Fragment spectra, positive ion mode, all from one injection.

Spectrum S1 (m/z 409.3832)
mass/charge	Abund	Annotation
95.0860	1.000	C7H11+
109.1016	0.820	C8H13+
137.1326	0.588	C10H17+
409.3824	0.527	precursor
81.0705	0.464	C6H9+
149.1326	0.450	C11H17+
121.1014	0.414	C9H13+
191.1794	0.405	C14H23+
177.1639	0.368	C13H21+
123.1170	0.357	C9H15+
135.1169	0.319	C10H15+
163.1483	0.295	C12H19+
203.1828	0.280
231.2108	0.276	C17H27+ (loss of C13H22)
205.1950	0.275	C15H25+
107.0860	0.275	C8H11+
217.1957	0.200	C16H25+ (loss of C14H24)
259.2418	0.198	C19H31+ (loss of C11H18)
219.2142	0.173
147.1171	0.157	C11H15+
133.1013	0.148	C10H13+
189.1639	0.143	C14H21+
271.2467	0.139
83.0863	0.133	C6H11+
161.1323	0.129	C12H17+
111.1173	0.120	C8H15+
119.0858	0.114	C9H11+
93.0705	0.106	C7H9+
97.1026	0.097
245.2310	0.093
175.1508	0.085
285.2629	0.080
178.1701	0.076
257.2306	0.074
229.1987	0.069
192.1859	0.069
Interpretation: The ion is C30H49+. (p = 1.00). tR 7.5 min.

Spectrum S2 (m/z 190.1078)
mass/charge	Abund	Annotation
87.0446	1.000	C4H7O2+ (loss of C4H9NO2)
149.0822	0.438	C6H13O4+ (loss of C2H3N)
130.0863	0.344	C6H12NO2+ (loss of C2H4O2)
190.1087	0.264	precursor
148.0868	0.104
110.0718	0.085
124.0871	0.081
107.0608	0.073
108.0573	0.060
150.0913	0.060
173.0819	0.058	C8H13O4+ (loss of NH3)
122.0713	0.056
80.0500	0.054	C5H6N+ (loss of C3H10O4)
109.0764	0.053
101.0600	0.051	C5H9O2+ (loss of C3H7NO2)
163.0997	0.049
88.0488	0.048
151.0999	0.046
95.0869	0.041
111.0805	0.039
121.1026	0.037
150.1045	0.037
131.0913	0.035
135.1184	0.033
167.0088	0.033
175.1002	0.031
116.0723	0.031
83.0617	0.030
88.0769	0.029
134.0730	0.028
149.0247	0.025
Interpretation: The ion is C8H16NO4+. (p = 0.91). tR 7.5 min.

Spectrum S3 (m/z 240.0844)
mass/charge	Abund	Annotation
172.0968	1.000	C8H14NO3+ (loss of CHNaO2)
87.0446	0.655	C4H7O2+ (loss of C5H8NNaO3)
158.0813	0.252	C7H12NO3+ (loss of C2H3NaO2)
173.1003	0.092
240.0840	0.082	precursor
86.0606	0.040	C4H8NO+ (loss of C5H7NaO4)
88.0489	0.040
172.0760	0.033
159.0868	0.023
Interpretation: C9H15NNaO5+; most likely C9H15NO5 as [M+Na]+. No structure assigned. Another ion of the same compound would help confirm this. (p = 0.92). tR 7.5 min.

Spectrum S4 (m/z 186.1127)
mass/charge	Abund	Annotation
101.0601	1.000	C5H9O2+ (loss of C4H7NO)
87.0446	0.881	C4H7O2+ (loss of C5H9NO)
186.1125	0.479	precursor
102.0634	0.066
100.0761	0.046	C5H10NO+ (loss of C4H6O2)
88.0479	0.041
119.9752	0.028
165.0083	0.023
Interpretation: The ion is C9H16NO3+. (p = 0.99). tR 7.5 min.

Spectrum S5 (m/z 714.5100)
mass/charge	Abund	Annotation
573.4885	1.000	C37H65O4+ (loss of C2H8NO4P)
575.5018	0.488	C37H67O4+ (loss of C2H6NO4P)
574.4910	0.459
95.0860	0.284	C7H11+
81.0706	0.202	C6H9+
93.0714	0.152
121.1029	0.130
109.1018	0.127	C8H13+
617.4540	0.117	C34H66O7P+ (loss of C5H7NO)
83.0870	0.095
79.0556	0.093
85.1027	0.093
599.5153	0.086	C36H72O4P+ (loss of C3HNO4)
97.1027	0.078
135.1187	0.068
335.2628	0.035
91.0554	0.035
618.4629	0.035
107.0866	0.034
600.5127	0.034
133.1025	0.033
137.1340	0.031
123.1178	0.030
120.9677	0.030
119.0868	0.028
131.0874	0.025
313.2764	0.024
145.1021	0.024
595.4782	0.021
304.2688	0.021
Interpretation: PE 34:3, C39H72NO8P, [M+H]+; phosphatidylethanolamine by its class-specific fragments. tR 7.6 min.

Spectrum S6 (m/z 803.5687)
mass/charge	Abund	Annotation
146.9818	1.000	C2H5NaO4P+
86.0970	0.385	C5H12N+
620.4764	0.210
621.4827	0.202
619.4815	0.185
81.0713	0.178
744.4777	0.154
519.3042	0.152
623.5928	0.144
622.5895	0.139	C41H77NNaO+ (loss of C3H4NO6P)
262.2576	0.138
280.2684	0.117
745.4821	0.108
95.0868	0.105
655.5524	0.103
109.1020	0.072	C8H13+
743.4691	0.057
93.0710	0.056	C7H9+
107.0872	0.043
640.5745	0.042
597.4960	0.040
79.0555	0.039
525.3448	0.038
135.1180	0.038
622.4966	0.038
639.5519	0.037
184.0766	0.035
628.5670	0.035
121.1026	0.033
105.0714	0.032
95.0509	0.032
703.2191	0.031
158.0826	0.031
97.1026	0.028
81.0673	0.026
Interpretation: The ion is C44H81N2NaO7P+. (p = 0.95). tR 7.6 min.

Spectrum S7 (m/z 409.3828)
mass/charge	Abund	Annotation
95.0860	1.000	C7H11+
109.1015	0.911	C8H13+
409.3822	0.553	precursor
137.1325	0.438	C10H17+
149.1326	0.423	C11H17+
123.1171	0.402	C9H15+
205.1984	0.347
81.0705	0.340	C6H9+
121.1015	0.338	C9H13+
163.1483	0.330	C12H19+
191.1825	0.306
177.1664	0.305
135.1170	0.281	C10H15+
203.1828	0.280
107.0859	0.270	C8H11+
271.2422	0.224	C20H31+ (loss of C10H18)
259.2424	0.190	C19H31+ (loss of C11H18)
231.2146	0.183
217.1951	0.178	C16H25+ (loss of C14H24)
189.1641	0.167	C14H21+
161.1329	0.163	C12H17+
219.2108	0.159	C16H27+ (loss of C14H22)
245.2269	0.139	C18H29+ (loss of C12H20)
147.1169	0.132	C11H15+
111.1173	0.130	C8H15+
257.2310	0.129
119.0872	0.120
133.1029	0.117
175.1512	0.115
93.0714	0.114
83.0869	0.095
192.1857	0.095
110.1059	0.074
96.0901	0.074
164.1541	0.067
204.1849	0.065
Interpretation: The ion is C30H49+. (p = 1.00). tR 7.6 min.

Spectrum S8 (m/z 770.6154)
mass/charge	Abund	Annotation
262.2529	1.000	C18H32N+
263.2564	0.207
572.5399	0.146	C38H70NO2+ (loss of C6H14O7)
573.5438	0.077	C35H73O5+ (loss of C9H11NO4)
280.2635	0.074	C18H34NO+
250.2528	0.072	C17H32N+
590.5499	0.070	C38H72NO3+ (loss of C6H12O6)
195.0029	0.070
262.2267	0.050
94.0656	0.049	C6H8N+
184.0734	0.048
574.5526	0.044
121.1014	0.043	C9H13+
95.0860	0.042	C7H11+
245.2262	0.040
81.0704	0.039
328.3214	0.037
93.0704	0.035
591.5538	0.033
119.0858	0.032
107.0858	0.031
79.0549	0.030
135.1169	0.029
133.1012	0.027
91.0547	0.026
233.2263	0.026
109.1015	0.023
752.6033	0.022
105.0704	0.022
96.0812	0.022
560.5399	0.021
Interpretation: C44H84NO9+; most likely C44H83NO9 as [M+H]+. No structure assigned. Likely class: Sphingolipids. (p = 0.97). tR 7.6 min.

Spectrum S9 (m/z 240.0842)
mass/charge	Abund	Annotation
172.0968	1.000	C8H14NO3+ (loss of CHNaO2)
87.0446	0.630	C4H7O2+ (loss of C5H8NNaO3)
158.0812	0.238	C7H12NO3+ (loss of C2H3NaO2)
173.1004	0.109
240.0840	0.062	precursor
86.0606	0.038
88.0489	0.028
159.0866	0.025
Interpretation: C9H15NNaO5+; most likely C9H15NO5 as [M+Na]+. No structure assigned. Another ion of the same compound would help confirm this. (p = 0.92). tR 7.6 min.

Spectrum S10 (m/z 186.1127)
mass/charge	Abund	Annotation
101.0602	1.000	C5H9O2+ (loss of C4H7NO)
87.0446	0.866	C4H7O2+ (loss of C5H9NO)
186.1125	0.479	precursor
102.0635	0.062
100.0763	0.050	C5H10NO+ (loss of C4H6O2)
88.0480	0.043
119.9755	0.033
165.0082	0.024
118.9677	0.021
Interpretation: The ion is C9H16NO3+. (p = 0.99). tR 7.6 min.

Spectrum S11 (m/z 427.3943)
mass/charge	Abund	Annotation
109.1016	1.000	C8H13+
95.0861	0.919	C7H11+
205.1953	0.616	C15H25+
191.1795	0.480	C14H23+
123.1171	0.430	C9H15+
149.1347	0.391
135.1172	0.326	C10H15+
163.1484	0.314	C12H19+
121.1015	0.297	C9H13+
81.0706	0.270	C6H9+
107.0861	0.238	C8H11+
219.2105	0.232	C16H27+
427.3938	0.215	precursor
203.1797	0.188	C15H23+
137.1323	0.184	C10H17+
165.0914	0.177
177.1638	0.174	C13H21+
93.0713	0.135
111.1186	0.131
409.3928	0.129
147.1191	0.126
217.1983	0.123
189.1671	0.115
110.1063	0.110
97.1025	0.110
206.2015	0.102
96.0902	0.087
161.1336	0.056	C12H17+
83.0869	0.048
119.0870	0.045
233.2301	0.044
133.1031	0.044
339.3326	0.043
410.3930	0.043
87.0451	0.040
192.1849	0.039
Interpretation: C30H51O+; most likely C30H50O as [M+H]+. No structure assigned. (p = 0.94). tR 7.6 min.
Structure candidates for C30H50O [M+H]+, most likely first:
- 0.48 Friedelin, CC1C(=O)CCC2C1(C)CCC1C2(C)CCC2(C)C3CC(C)(C)CCC3(C)CCC12C
- 0.08 Germanicol, CC1(C)C=C2C3CCC4C5(C)CCC(O)C(C)(C)C5CCC4(C)C3(C)CCC2(C)CC1
- 0.05 CC1C(=O)CCC2C1(C)CCC1(C)C3(C)CCC4(C)CCC(C)(C)CC4C3CCC21C
- 0.03 CC1CC(C)(C)CC2C1CCC1(C)C3CCC4(C)C(C)C(=O)CCC4C3(C)CCC21C
- 0.36 other

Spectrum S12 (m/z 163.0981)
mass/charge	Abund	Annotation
163.0978	1.000	precursor
122.0715	0.960	C6H8N3+ (loss of C2H3N)
136.0870	0.430	C7H10N3+ (loss of HCN)
81.0453	0.394	C4H5N2+ (loss of C4H6N2)
123.0797	0.387	C6H9N3+•
82.0532	0.364
116.0709	0.227
124.0876	0.208	C6H10N3+ (loss of C2HN)
83.0611	0.204	C4H7N2+ (loss of C4H4N2)
97.0765	0.169	C5H9N2+ (loss of C3H2N2)
148.0889	0.167
95.0608	0.151	C5H7N2+ (loss of C3H4N2)
140.0818	0.139
121.0777	0.107
123.0674	0.104	C5H7N4+ (loss of C3H4)
113.9642	0.082
123.0919	0.079	C7H11N2+ (loss of CN2)
107.0608	0.075	C6H7N2+ (loss of C2H4N2)
121.0642	0.073
120.0572	0.071
146.0731	0.067
98.0729	0.065
111.0934	0.056
131.9760	0.054
90.9781	0.053
138.1045	0.049
110.0730	0.048
80.0509	0.046
80.0384	0.045
147.0933	0.045
109.0772	0.043	C6H9N2+ (loss of C2H2N2)
125.0958	0.034
117.0749	0.032
105.0459	0.032
148.0763	0.028
96.0693	0.024
Interpretation: The ion is C8H11N4+. (p = 1.00). tR 7.7 min.

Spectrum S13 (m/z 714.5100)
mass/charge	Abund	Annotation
573.4881	1.000	C37H65O4+ (loss of C2H8NO4P)
574.4910	0.479
575.5016	0.465
95.0860	0.447	C7H11+
81.0713	0.391
109.1028	0.279
93.0705	0.243	C7H9+
121.1013	0.178	C9H13+
79.0548	0.175	C6H7+
599.5142	0.127
83.0869	0.126
107.0871	0.125
85.1026	0.124
119.0872	0.112
105.0714	0.106
123.1185	0.106
617.4647	0.090
97.1025	0.047
551.5085	0.046
161.1339	0.043
313.2776	0.041
91.0555	0.041
239.2399	0.041
135.1182	0.038
441.3302	0.037
600.5140	0.035
459.1924	0.035
147.1188	0.033
149.1348	0.033
304.2668	0.030
447.3571	0.030
306.2821	0.029
133.1026	0.029
185.0824	0.028
145.1028	0.027
618.4721	0.025
Interpretation: Fragments are those of a phosphatidylethanolamine. Mass fits PE 34:3, C39H72NO8P, as [M+H]+. Only the total of carbons and double bonds is known. tR 7.7 min.

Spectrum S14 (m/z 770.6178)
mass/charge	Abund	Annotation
262.2529	1.000	C18H32N+
195.0030	0.246
263.2563	0.194
184.0734	0.163	C9H12O4+•
572.5396	0.141	C38H70NO2+ (loss of C6H14O7)
590.5507	0.073	C38H72NO3+ (loss of C6H12O6)
280.2633	0.072	C18H34NO+
573.5432	0.070
250.2572	0.067
94.0667	0.051
95.0860	0.049	C7H11+
245.2305	0.045
81.0713	0.044
574.5536	0.040
121.1029	0.039
93.0713	0.037
107.0860	0.037
119.0872	0.036
591.5552	0.035
328.3207	0.034
135.1169	0.033
233.2262	0.031
109.1017	0.028
133.1030	0.027
91.0548	0.026
79.0549	0.025
97.1017	0.023
752.6047	0.022
560.5534	0.020
83.0869	0.020
Interpretation: C44H84NO9+; most likely C44H83NO9 as [M+H]+. No structure assigned. Likely class: Sphingolipids. (p = 0.96). tR 7.7 min.

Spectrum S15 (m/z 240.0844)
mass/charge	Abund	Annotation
172.0968	1.000	C8H14NO3+ (loss of CHNaO2)
87.0446	0.658	C4H7O2+ (loss of C5H8NNaO3)
158.0813	0.229	C7H12NO3+ (loss of C2H3NaO2)
173.1005	0.111
240.0841	0.067	precursor
86.0607	0.039
88.0489	0.036
172.0763	0.035
Interpretation: C9H15NNaO5+; most likely C9H15NO5 as [M+Na]+. No structure assigned. Another ion of the same compound would help confirm this. (p = 0.91). tR 7.7 min.

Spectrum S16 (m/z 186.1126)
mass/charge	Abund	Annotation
101.0601	1.000	C5H9O2+ (loss of C4H7NO)
87.0446	0.954	C4H7O2+ (loss of C5H9NO)
186.1125	0.469	precursor
102.0634	0.066
88.0479	0.047
100.0761	0.045	C5H10NO+ (loss of C4H6O2)
119.9755	0.022
Interpretation: The ion is C9H16NO3+. (p = 0.99). tR 7.7 min.

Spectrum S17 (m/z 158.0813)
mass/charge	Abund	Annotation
158.0812	1.000	precursor
86.0606	0.344	C4H8NO+ (loss of C3H4O2)
90.9772	0.119
112.0760	0.067	C6H10NO+ (loss of CH2O2)
87.0639	0.020
130.0865	0.008
Interpretation: The ion is C7H12NO3+. (p = 1.00). tR 7.7 min.

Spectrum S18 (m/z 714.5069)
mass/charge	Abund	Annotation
573.4878	1.000	C37H65O4+ (loss of C2H8NO4P)
575.5021	0.536	C37H67O4+ (loss of C2H6NO4P)
574.4911	0.498
95.0860	0.348	C7H11+
81.0705	0.298	C6H9+
109.1015	0.199	C8H13+
93.0704	0.190	C7H9+
121.1014	0.131	C9H13+
79.0549	0.129	C6H7+
83.0861	0.126	C6H11+
85.1018	0.124	C6H13+
107.0859	0.094	C8H11+
123.1171	0.083	C9H15+
135.1169	0.077	C10H15+
97.1016	0.071	C7H13+
239.2372	0.063	C16H31O+
91.0547	0.062	C7H7+
119.0858	0.059	C9H11+
105.0703	0.057	C8H9+
133.1012	0.055	C10H13+
304.2634	0.047	C20H34NO+
313.2733	0.042	C19H37O3+
131.0858	0.040
147.1168	0.037
149.1325	0.036
145.1011	0.032
137.1324	0.031
161.1324	0.031
447.3456	0.028
282.2786	0.028
159.1167	0.025
335.2595	0.024
261.2211	0.022
96.0895	0.022
Interpretation: Lipid: PE 34:3 (C39H72NO8P, [M+H]+). Only the total of carbons and double bonds is known. tR 7.8 min.

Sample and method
Source: Zea mays
MS platform: Q-Exactive
Study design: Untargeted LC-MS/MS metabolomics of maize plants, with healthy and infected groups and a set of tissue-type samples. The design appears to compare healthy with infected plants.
Health: infected
Method: Q-Exactive LC-MS/MS
Dataset: 3D-Maize I
Repository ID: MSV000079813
